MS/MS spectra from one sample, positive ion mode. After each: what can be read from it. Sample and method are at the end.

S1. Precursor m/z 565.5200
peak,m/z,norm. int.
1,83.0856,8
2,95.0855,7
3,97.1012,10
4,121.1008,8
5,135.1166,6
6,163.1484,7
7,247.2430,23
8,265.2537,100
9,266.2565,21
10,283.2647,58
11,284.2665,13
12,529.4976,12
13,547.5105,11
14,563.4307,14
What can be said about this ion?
Ion formula C36H69O4+; adduct and structure open. Likely class: Fatty Acyls. (p = 1.00). RT 10.3 min.
Peak assignments: 547.5105 = C36H67O3+ | 529.4976 = C36H65O2+ | 283.2647 = C18H35O2+ | 265.2537 = C18H33O+ | 247.2430 = C18H31+ | 163.1484 = C12H19+ | 135.1166 = C10H15+ | 121.1008 = C9H13+ | 97.1012 = C7H13+ | 95.0855 = C7H11+ | 83.0856 = C6H11+

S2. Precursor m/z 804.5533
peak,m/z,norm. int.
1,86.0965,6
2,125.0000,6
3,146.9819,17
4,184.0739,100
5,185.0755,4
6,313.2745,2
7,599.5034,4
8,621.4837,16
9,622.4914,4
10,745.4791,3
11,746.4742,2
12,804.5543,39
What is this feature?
[M+H]+ of PC 38:7, C46H78NO8P. (p = 0.94). RT 10.1 min.
Peak assignments: 184.0739 = C5H15NO4P+ | 125.0000 = C2H6O4P+ | 86.0965 = C5H12N+

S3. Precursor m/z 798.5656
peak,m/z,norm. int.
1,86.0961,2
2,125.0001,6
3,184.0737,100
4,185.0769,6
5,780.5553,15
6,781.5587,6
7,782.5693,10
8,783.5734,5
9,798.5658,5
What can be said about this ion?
[M+H]+ of PC 36:4;O, C44H80NO9P. (p = 0.94). RT 11.3 min.
Peak assignments: 798.5658 = C44H81NO9P+ (precursor) | 780.5553 = C44H79NO8P+ | 184.0737 = C5H15NO4P+ | 125.0001 = C2H6O4P+

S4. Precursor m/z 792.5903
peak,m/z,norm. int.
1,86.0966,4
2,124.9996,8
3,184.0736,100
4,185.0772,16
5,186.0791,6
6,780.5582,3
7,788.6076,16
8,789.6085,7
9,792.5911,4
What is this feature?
Lipid: PC O-38:6 (C46H82NO7P, [M+H]+). RT 11.5 min.
Peak assignments: 792.5911 = C46H83NO7P+ (precursor) | 184.0736 = C5H15NO4P+ | 124.9996 = C2H6O4P+ | 86.0966 = C5H12N+

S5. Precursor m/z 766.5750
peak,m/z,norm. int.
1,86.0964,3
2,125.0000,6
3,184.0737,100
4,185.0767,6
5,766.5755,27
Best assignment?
Level 3: PC O-36:5 | C44H80NO7P | [M+H]+. Sum composition; the individual chains are not resolved. RT 11.5 min.
Peak assignments: 766.5755 = C44H81NO7P+ (precursor) | 184.0737 = C5H15NO4P+ | 125.0000 = C2H6O4P+

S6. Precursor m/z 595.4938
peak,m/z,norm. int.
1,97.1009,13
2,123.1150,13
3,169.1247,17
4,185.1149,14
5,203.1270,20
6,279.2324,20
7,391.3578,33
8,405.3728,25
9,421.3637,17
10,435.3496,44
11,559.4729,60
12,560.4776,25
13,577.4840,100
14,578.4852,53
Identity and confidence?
Ion formula C36H67O6+; adduct and structure open. (p = 0.91). RT 11.1 min.
Peak assignments: 577.4840 = C36H65O5+ | 559.4729 = C36H63O4+ | 435.3496 = C27H47O4+ | 405.3728 = C27H49O2+ | 391.3578 = C26H47O2+ | 279.2324 = C18H31O2+ | 203.1270 = C10H19O4+ | 97.1009 = C7H13+

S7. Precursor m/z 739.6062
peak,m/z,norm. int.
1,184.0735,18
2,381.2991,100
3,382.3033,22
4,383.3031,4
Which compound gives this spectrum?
Ion formula C42H84NaO8+; adduct and structure open. (p = 0.96). RT 10.4 min.
Peak assignments: 184.0735 = C9H12O4+•

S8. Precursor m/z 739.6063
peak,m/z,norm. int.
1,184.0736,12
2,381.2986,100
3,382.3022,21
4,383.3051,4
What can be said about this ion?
Ion formula C42H84NaO8+; adduct and structure open. (p = 0.96). RT 10.4 min.
Peak assignments: 184.0736 = C9H12O4+•

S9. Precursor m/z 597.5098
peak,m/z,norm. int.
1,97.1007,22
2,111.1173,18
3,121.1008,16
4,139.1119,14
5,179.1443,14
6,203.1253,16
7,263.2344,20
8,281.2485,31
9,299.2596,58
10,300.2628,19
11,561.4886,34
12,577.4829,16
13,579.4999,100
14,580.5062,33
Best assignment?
Tentative composition C36H69O6+. (p = 0.80). RT 11.6 min.
Peak assignments: 579.4999 = C36H67O5+ | 561.4886 = C36H65O4+ | 299.2596 = C18H35O3+ | 281.2485 = C18H33O2+ | 179.1443 = C12H19O+ | 139.1119 = C9H15O+ | 121.1008 = C9H13+ | 111.1173 = C8H15+ | 97.1007 = C7H13+

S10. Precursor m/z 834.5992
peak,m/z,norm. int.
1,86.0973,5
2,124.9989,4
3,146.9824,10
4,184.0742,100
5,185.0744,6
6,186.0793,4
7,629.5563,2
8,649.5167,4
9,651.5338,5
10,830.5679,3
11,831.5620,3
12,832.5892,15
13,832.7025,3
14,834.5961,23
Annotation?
[M+H]+ of PC 40:6, C48H84NO8P. (p = 0.93). RT 12.2 min.
Peak assignments: 834.5961 = C48H85NO8P+ (precursor) | 184.0742 = C5H15NO4P+ | 86.0973 = C5H12N+

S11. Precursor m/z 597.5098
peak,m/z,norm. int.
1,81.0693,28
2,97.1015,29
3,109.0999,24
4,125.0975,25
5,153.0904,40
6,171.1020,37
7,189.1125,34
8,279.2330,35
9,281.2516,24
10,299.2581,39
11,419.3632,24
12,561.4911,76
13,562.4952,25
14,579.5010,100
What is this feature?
Ion formula C36H69O6+; adduct and structure open. (p = 0.93). RT 11.9 min.
Peak assignments: 579.5010 = C36H67O5+ | 561.4911 = C36H65O4+ | 299.2581 = C18H35O3+ | 279.2330 = C18H31O2+ | 189.1125 = C9H17O4+ | 171.1020 = C9H15O3+ | 153.0904 = C9H13O2+ | 97.1015 = C7H13+ | 81.0693 = C6H9+

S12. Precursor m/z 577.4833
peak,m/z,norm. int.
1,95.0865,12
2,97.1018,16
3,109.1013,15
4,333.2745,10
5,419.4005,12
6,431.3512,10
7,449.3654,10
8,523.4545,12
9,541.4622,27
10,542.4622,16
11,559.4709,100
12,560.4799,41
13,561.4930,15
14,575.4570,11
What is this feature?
Ion formula C36H65O5+; adduct and structure open. (p = 0.91). RT 11.9 min.
Peak assignments: 560.4799 = C36H64O4+• | 559.4709 = C36H63O4+ | 541.4622 = C36H61O3+ | 523.4545 = C36H59O2+ | 449.3654 = C28H49O4+ | 431.3512 = C28H47O3+ | 109.1013 = C8H13+ | 97.1018 = C7H13+ | 95.0865 = C7H11+

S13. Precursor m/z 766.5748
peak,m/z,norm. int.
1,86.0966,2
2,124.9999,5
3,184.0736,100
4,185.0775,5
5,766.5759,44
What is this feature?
Level 3: PC O-36:5 | C44H80NO7P | [M+H]+. RT 11.5 min.
Peak assignments: 766.5759 = C44H81NO7P+ (precursor) | 184.0736 = C5H15NO4P+ | 124.9999 = C2H6O4P+

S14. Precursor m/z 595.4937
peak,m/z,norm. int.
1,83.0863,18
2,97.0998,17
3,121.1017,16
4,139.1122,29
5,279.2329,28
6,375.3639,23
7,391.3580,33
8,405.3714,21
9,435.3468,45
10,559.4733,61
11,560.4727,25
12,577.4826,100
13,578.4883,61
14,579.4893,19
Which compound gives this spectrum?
Ion formula C36H67O6+; adduct and structure open. (p = 0.91). RT 11.2 min.
Peak assignments: 578.4883 = C36H66O5+• | 577.4826 = C36H65O5+ | 559.4733 = C36H63O4+ | 435.3468 = C27H47O4+ | 405.3714 = C27H49O2+ | 391.3580 = C26H47O2+ | 375.3639 = C26H47O+ | 279.2329 = C18H31O2+ | 139.1122 = C9H15O+ | 121.1017 = C9H13+ | 83.0863 = C6H11+

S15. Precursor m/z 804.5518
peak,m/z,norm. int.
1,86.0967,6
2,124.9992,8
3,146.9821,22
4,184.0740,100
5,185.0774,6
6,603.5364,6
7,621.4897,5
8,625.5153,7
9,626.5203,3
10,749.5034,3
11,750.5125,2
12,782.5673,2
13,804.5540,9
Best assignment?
[M+H]+ of PC 38:7, C46H78NO8P. (p = 0.92). RT 11.1 min.
Peak assignments: 804.5540 = C46H79NO8P+ (precursor) | 621.4897 = C41H65O4+ | 603.5364 = C39H71O4+ | 184.0740 = C5H15NO4P+ | 124.9992 = C2H6O4P+ | 86.0967 = C5H12N+

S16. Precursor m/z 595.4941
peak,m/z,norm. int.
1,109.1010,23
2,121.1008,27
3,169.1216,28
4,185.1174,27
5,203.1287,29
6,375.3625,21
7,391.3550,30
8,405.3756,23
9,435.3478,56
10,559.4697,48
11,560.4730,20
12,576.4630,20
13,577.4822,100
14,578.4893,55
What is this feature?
Ion formula C36H67O6+; adduct and structure open. (p = 0.91). RT 11.0 min.
Peak assignments: 578.4893 = C36H66O5+• | 577.4822 = C36H65O5+ | 435.3478 = C27H47O4+ | 375.3625 = C26H47O+ | 203.1287 = C10H19O4+ | 185.1174 = C10H17O3+ | 169.1216 = C10H17O2+ | 121.1008 = C9H13+ | 109.1010 = C8H13+

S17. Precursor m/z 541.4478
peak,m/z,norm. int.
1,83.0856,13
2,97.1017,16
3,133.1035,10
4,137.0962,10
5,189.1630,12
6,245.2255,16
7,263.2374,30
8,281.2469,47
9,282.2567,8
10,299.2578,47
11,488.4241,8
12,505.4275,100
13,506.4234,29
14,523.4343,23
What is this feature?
Likely formula C32H60O6 ([M+H]+, ion C32H61O6+). (p = 0.73). RT 10.7 min.
Peak assignments: 523.4343 = C32H59O5+ | 505.4275 = C32H57O4+ | 299.2578 = C18H35O3+ | 281.2469 = C18H33O2+ | 263.2374 = C18H31O+ | 245.2255 = C18H29+ | 137.0962 = C9H13O+ | 97.1017 = C7H13+ | 83.0856 = C6H11+

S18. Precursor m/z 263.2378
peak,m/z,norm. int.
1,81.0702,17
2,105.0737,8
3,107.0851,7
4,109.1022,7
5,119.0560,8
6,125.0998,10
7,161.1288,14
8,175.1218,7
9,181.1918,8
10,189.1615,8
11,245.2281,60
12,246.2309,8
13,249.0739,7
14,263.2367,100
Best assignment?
Ion formula C18H31O+; adduct and structure open. Possibly formed in the source. (p = 0.99). RT 11.2 min.
Peak assignments: 263.2367 = C18H31O+ (precursor) | 245.2281 = C18H29+ | 109.1022 = C8H13+ | 107.0851 = C8H11+ | 81.0702 = C6H9+

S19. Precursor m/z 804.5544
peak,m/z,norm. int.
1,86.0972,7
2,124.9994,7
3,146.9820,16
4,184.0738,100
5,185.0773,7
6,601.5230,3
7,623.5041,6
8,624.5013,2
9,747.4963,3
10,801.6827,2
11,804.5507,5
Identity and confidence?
[M+H]+ of PC 38:7, C46H78NO8P. (p = 0.91). RT 12.0 min.
Peak assignments: 804.5507 = C46H79NO8P+ (precursor) | 184.0738 = C5H15NO4P+ | 124.9994 = C2H6O4P+ | 86.0972 = C5H12N+

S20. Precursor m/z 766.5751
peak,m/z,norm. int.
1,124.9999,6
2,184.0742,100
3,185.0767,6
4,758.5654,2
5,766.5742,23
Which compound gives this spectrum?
Level 3: PC O-36:5 | C44H80NO7P | [M+H]+. RT 11.3 min.
Peak assignments: 766.5742 = C44H81NO7P+ (precursor) | 184.0742 = C5H15NO4P+ | 124.9999 = C2H6O4P+

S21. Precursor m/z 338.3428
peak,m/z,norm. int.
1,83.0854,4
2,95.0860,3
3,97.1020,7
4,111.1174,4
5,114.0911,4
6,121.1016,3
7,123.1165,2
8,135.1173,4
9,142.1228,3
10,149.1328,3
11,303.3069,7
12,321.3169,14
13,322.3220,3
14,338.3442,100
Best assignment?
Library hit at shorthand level: FA 22:1 amide | C22H43NO | [M+H]+. RT 11.4 min.
Peak assignments: 338.3442 = C22H44NO+ (precursor) | 321.3169 = C22H41O+ | 149.1328 = C11H17+ | 142.1228 = C8H16NO+ | 135.1173 = C10H15+ | 123.1165 = C9H15+ | 121.1016 = C9H13+ | 114.0911 = C6H12NO+ | 111.1174 = C8H15+ | 97.1020 = C7H13+ | 95.0860 = C7H11+ | 83.0854 = C6H11+

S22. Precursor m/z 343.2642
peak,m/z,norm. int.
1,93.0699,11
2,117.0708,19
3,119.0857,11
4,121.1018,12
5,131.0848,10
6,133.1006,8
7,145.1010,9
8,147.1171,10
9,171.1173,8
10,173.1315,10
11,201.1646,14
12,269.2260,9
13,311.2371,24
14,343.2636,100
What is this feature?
Ion formula C23H35O2+; adduct and structure open. (p = 0.98). RT 10.8 min.
Peak assignments: 343.2636 = C23H35O2+ (precursor) | 311.2371 = C22H31O+ | 269.2260 = C20H29+ | 201.1646 = C15H21+ | 171.1173 = C13H15+ | 147.1171 = C11H15+ | 145.1010 = C11H13+ | 133.1006 = C10H13+ | 131.0848 = C10H11+ | 121.1018 = C9H13+ | 119.0857 = C9H11+ | 117.0708 = C9H9+ | 93.0699 = C7H9+

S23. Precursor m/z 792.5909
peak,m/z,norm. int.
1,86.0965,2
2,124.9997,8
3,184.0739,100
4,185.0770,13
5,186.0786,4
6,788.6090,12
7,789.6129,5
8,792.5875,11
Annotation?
Lipid: PC O-38:6 (C46H82NO7P, [M+H]+). RT 11.8 min.
Peak assignments: 792.5875 = C46H83NO7P+ (precursor) | 184.0739 = C5H15NO4P+ | 124.9997 = C2H6O4P+

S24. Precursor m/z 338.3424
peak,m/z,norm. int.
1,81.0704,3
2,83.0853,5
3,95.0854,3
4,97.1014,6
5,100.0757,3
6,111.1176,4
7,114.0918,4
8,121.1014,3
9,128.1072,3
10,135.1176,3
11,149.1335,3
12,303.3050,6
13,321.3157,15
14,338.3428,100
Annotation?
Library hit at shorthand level: FA 22:1 amide | C22H43NO | [M+H]+. RT 11.4 min.
Peak assignments: 338.3428 = C22H44NO+ (precursor) | 321.3157 = C22H41O+ | 303.3050 = C22H39+ | 149.1335 = C11H17+ | 135.1176 = C10H15+ | 128.1072 = C7H14NO+ | 121.1014 = C9H13+ | 114.0918 = C6H12NO+ | 111.1176 = C8H15+ | 100.0757 = C5H10NO+ | 97.1014 = C7H13+ | 95.0854 = C7H11+ | 83.0853 = C6H11+ | 81.0704 = C6H9+

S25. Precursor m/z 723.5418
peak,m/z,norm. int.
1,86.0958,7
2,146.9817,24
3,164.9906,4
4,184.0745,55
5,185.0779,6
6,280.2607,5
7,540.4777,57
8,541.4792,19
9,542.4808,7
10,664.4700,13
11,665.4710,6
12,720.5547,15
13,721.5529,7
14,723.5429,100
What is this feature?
Ion formula C39H77N2NaO6P+; adduct and structure open. Likely class: Sphingolipids. (p = 0.99). RT 11.3 min.
Peak assignments: 723.5429 = C39H77N2NaO6P+ (precursor) | 664.4700 = C36H68NNaO6P+ | 280.2607 = C16H35NNaO+ | 146.9817 = C2H5NaO4P+ | 86.0958 = C5H12N+

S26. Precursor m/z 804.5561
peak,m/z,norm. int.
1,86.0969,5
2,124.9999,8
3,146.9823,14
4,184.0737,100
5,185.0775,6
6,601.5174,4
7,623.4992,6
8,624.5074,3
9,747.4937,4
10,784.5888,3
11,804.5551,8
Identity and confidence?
[M+H]+ of PC 38:7, C46H78NO8P. (p = 0.96). RT 12.0 min.
Peak assignments: 804.5551 = C46H79NO8P+ (precursor) | 747.4937 = C43H72O8P+ | 184.0737 = C5H15NO4P+ | 124.9999 = C2H6O4P+ | 86.0969 = C5H12N+

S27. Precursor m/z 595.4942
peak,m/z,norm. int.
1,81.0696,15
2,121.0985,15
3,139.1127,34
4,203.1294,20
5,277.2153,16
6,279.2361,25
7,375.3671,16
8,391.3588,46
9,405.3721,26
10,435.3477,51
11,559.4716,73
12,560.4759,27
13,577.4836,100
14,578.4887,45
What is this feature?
Tentative composition C36H67O6+. (p = 0.88). RT 11.2 min.
Peak assignments: 577.4836 = C36H65O5+ | 559.4716 = C36H63O4+ | 435.3477 = C27H47O4+ | 405.3721 = C27H49O2+ | 391.3588 = C26H47O2+ | 277.2153 = C18H29O2+ | 139.1127 = C9H15O+ | 81.0696 = C6H9+

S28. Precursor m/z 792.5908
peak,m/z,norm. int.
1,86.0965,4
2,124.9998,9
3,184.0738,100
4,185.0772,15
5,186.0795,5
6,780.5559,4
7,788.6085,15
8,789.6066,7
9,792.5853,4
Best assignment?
ether phosphatidylcholine; PC O-38:6; C46H82NO7P; [M+H]+. Sum composition; the individual chains are not resolved. RT 11.5 min.
Peak assignments: 792.5853 = C46H83NO7P+ (precursor) | 184.0738 = C5H15NO4P+ | 124.9998 = C2H6O4P+ | 86.0965 = C5H12N+

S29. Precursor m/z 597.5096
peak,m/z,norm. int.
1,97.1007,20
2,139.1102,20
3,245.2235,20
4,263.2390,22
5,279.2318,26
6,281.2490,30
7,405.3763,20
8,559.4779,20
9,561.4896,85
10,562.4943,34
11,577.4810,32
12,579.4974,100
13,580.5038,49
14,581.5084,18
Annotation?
Ion formula C36H69O6+; adduct and structure open. (p = 0.98). RT 11.5 min.
Peak assignments: 579.4974 = C36H67O5+ | 561.4896 = C36H65O4+ | 281.2490 = C18H33O2+ | 279.2318 = C18H31O2+ | 97.1007 = C7H13+

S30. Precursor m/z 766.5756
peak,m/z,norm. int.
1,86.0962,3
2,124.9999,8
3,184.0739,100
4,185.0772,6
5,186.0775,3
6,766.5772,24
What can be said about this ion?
Lipid: PC O-36:5 (C44H80NO7P, [M+H]+). Sum composition; the individual chains are not resolved. RT 11.4 min.
Peak assignments: 766.5772 = C44H81NO7P+ (precursor) | 184.0739 = C5H15NO4P+ | 124.9999 = C2H6O4P+

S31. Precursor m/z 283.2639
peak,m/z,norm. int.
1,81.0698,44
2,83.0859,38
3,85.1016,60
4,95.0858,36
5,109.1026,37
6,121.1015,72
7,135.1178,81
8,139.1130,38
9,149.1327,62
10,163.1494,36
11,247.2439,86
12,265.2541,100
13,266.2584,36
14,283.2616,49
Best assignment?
Ion formula C18H35O2+; adduct and structure open. (p = 1.00). RT 10.3 min.
Peak assignments: 283.2616 = C18H35O2+ (precursor) | 265.2541 = C18H33O+ | 149.1327 = C11H17+ | 135.1178 = C10H15+ | 121.1015 = C9H13+ | 95.0858 = C7H11+ | 85.1016 = C6H13+ | 83.0859 = C6H11+ | 81.0698 = C6H9+

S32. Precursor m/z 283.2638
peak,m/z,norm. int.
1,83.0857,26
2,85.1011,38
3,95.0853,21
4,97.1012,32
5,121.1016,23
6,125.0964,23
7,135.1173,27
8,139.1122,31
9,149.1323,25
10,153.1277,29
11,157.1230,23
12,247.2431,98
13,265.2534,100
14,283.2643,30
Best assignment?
Ion formula C18H35O2+; adduct and structure open. (p = 1.00). RT 10.3 min.
Peak assignments: 283.2643 = C18H35O2+ (precursor) | 265.2534 = C18H33O+ | 247.2431 = C18H31+ | 157.1230 = C9H17O2+ | 153.1277 = C10H17O+ | 149.1323 = C11H17+ | 139.1122 = C9H15O+ | 135.1173 = C10H15+ | 125.0964 = C8H13O+ | 121.1016 = C9H13+ | 97.1012 = C7H13+ | 95.0853 = C7H11+ | 85.1011 = C6H13+ | 83.0857 = C6H11+

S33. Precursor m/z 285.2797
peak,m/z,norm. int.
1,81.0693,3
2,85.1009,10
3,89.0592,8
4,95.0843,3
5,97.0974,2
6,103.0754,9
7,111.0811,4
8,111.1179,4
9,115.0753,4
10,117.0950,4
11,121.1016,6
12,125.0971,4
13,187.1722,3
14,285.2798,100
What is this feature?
Ion formula C18H37O2+; adduct and structure open. Likely class: Fatty Acyls. (p = 0.98). RT 11.1 min.
Peak assignments: 285.2798 = C18H37O2+ (precursor) | 125.0971 = C8H13O+ | 121.1016 = C9H13+ | 115.0753 = C6H11O2+ | 111.1179 = C8H15+ | 111.0811 = C7H11O+ | 103.0754 = C5H11O2+ | 85.1009 = C6H13+ | 81.0693 = C6H9+

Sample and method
Species: Homo sapiens
MS platform: maXis 4G
Study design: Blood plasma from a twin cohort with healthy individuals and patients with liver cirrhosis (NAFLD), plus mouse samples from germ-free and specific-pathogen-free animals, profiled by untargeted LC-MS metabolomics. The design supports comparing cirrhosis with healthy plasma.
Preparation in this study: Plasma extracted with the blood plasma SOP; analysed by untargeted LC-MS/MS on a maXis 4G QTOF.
Clinical group: healthy
Material: blood plasma
Study: Nobel twin study blood plasma
